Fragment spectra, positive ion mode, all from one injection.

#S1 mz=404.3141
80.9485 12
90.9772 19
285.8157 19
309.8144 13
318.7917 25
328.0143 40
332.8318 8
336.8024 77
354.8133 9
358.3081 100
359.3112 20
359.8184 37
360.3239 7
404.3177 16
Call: Unknown. RT = 510 s

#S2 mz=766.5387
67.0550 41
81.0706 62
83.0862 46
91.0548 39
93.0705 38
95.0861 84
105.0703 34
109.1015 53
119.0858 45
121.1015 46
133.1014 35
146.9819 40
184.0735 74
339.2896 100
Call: Fragments: 339.2896 C21H39O3+, 95.0861 C7H11+. The ion is C43H77NO8P+. Likely class: Glycerophospholipids. RT = 580 s

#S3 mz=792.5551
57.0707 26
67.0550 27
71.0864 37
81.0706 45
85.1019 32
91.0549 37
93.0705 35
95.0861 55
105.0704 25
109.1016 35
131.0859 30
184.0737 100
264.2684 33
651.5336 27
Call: The ion is C45H79NO8P+. RT = 634 s

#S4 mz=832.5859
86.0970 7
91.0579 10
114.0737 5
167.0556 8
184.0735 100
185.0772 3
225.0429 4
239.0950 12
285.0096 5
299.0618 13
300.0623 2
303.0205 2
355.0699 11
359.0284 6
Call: Fragments: 184.0735 C5H15NO4P+, 86.0970 C5H12N+. Level 3: PC 40:7 | C48H82NO8P | [M+H]+. Sum composition; the individual chains are not resolved. RT = 534 s

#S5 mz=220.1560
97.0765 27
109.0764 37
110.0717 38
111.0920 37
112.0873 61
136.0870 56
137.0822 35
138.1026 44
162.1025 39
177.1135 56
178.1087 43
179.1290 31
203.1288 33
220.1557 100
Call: Tentative composition C11H18N5+. RT = 488 s

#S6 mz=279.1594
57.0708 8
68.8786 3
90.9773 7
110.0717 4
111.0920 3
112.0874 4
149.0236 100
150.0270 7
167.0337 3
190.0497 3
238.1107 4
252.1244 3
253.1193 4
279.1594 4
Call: Assigned ions: 149.0236 C8H5O3+, 57.0708 C4H9+. Likely formula C16H22O4 ([M+H]+, ion C16H23O4+). Likely class: Benzene and substituted derivatives. RT = 641 s.
Structure candidates for C16H22O4 [M+H]+, most likely first: Diisobutyl phthalate, CC(C)COC(=O)c1ccccc1C(=O)OCC(C)C 0.10 | Octyl hydrogen phthalate, CCCCCCCCOC(=O)c1ccccc1C(=O)O 0.06 | CC(C)COC(=O)c1ccccc1C(=O)OC(C)(C)C 0.05 | Dibutyl phthalate, CCCCOC(=O)c1ccccc1C(=O)OCCCC 0.03 | something else 0.76

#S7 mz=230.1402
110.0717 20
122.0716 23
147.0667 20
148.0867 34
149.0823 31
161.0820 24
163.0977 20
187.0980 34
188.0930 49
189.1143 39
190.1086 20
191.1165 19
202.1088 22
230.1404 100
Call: Tentative composition C12H16N5+. Another ion of the same compound would help confirm this. RT = 649 s

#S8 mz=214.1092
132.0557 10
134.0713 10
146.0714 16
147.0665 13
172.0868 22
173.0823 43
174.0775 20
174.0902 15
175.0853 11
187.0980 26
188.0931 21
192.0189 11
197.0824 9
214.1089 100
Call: Tentative composition C11H12N5+. Another ion of the same compound would help confirm this. RT = 628 s

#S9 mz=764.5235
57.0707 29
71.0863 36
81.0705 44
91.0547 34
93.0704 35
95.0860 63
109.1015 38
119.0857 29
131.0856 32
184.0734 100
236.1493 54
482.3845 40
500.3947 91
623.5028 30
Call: Main product ions: 236.1493 C10H22NO5+, 184.0734 C5H15NO4P+, 95.0860 C7H11+. The ion is C43H75NO8P+. Likely class: Glycerophospholipids. RT = 546 s

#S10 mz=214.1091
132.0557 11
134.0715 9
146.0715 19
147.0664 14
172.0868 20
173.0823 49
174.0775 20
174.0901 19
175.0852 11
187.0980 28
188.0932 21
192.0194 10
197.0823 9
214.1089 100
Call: Tentative composition C11H12N5+. Another ion of the same compound would help confirm this. RT = 654 s

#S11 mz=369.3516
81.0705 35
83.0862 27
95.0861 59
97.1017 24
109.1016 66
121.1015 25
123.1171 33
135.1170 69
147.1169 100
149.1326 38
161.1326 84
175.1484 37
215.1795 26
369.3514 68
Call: The ion is C27H45+. Likely class: Steroids and steroid derivatives. RT = 612 s

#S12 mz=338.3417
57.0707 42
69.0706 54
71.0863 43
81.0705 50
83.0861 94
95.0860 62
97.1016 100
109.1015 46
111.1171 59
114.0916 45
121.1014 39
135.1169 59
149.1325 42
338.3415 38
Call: Fragment formulas: 97.1016 C7H13+, 95.0860 C7H11+, 83.0861 C6H11+. FA 22:1 amide, C22H43NO, [M+H]+ (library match). Double-bond position and branching are not determined. RT = 504 s

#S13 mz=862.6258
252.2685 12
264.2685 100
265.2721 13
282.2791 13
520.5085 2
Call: [M+H]+ of Hex2Cer 18:1;O2/16:0, C46H87NO13; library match, given at the level the spectrum supports. RT = 539 s

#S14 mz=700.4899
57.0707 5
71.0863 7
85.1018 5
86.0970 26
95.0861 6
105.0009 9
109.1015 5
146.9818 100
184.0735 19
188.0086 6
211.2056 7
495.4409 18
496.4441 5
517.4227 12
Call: Fragments: 517.4227 C31H58NaO4+, 146.9818 C2H5NaO4P+, 86.0970 C5H12N+, 71.0863 C5H11+. [M+Na]+ of PC 28:0, C36H72NO8P. RT = 506 s

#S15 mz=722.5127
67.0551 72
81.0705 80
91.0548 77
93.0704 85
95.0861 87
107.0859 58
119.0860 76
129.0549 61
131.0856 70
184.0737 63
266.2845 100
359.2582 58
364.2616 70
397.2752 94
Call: The ion is C41H73NO7P+. Likely class: Glycerophospholipids. RT = 546 s

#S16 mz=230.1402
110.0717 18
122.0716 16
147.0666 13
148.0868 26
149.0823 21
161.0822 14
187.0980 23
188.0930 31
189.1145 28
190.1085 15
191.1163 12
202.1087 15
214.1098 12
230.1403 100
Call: Tentative composition C12H16N5+. RT = 573 s

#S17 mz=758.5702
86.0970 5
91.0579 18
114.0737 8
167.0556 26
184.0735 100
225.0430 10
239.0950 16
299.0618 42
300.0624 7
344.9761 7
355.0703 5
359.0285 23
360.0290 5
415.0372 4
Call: [M+H]+ of PC 34:2, C42H80NO8P (rule-based lipid annotation). Only the total of carbons and double bonds is known. RT = 648 s

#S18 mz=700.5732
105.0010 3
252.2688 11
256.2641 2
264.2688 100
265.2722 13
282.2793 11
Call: Fragment formulas: 282.2793 C18H36NO+, 264.2688 C18H34N+, 252.2688 C17H34N+. Head-group and chain ions give hexosylceramide: HexCer 18:1;O2/16:0, C40H77NO8, [M+H]+. Double-bond positions are not determined. RT = 570 s

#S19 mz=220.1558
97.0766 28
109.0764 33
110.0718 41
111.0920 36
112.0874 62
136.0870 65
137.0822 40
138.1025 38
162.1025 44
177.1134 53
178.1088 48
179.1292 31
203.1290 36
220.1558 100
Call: Peaks explained: 136.0870 C7H10N3+, 112.0874 C5H10N3+. Tentative composition C11H18N5+. RT = 573 s

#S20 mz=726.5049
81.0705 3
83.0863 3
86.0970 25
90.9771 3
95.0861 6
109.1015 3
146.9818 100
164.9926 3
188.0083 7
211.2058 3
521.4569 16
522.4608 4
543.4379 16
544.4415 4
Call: [M+Na]+ of PC 30:1, C38H74NO8P. RT = 507 s

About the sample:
Organism or sample type: Mus musculus
Acquired on: Q Exactive Plus
Study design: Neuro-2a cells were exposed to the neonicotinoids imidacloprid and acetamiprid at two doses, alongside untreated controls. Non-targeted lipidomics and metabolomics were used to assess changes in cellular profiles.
Sample: material: cells; treatment: acetamiprid; strain: Neuro-2a
Dataset: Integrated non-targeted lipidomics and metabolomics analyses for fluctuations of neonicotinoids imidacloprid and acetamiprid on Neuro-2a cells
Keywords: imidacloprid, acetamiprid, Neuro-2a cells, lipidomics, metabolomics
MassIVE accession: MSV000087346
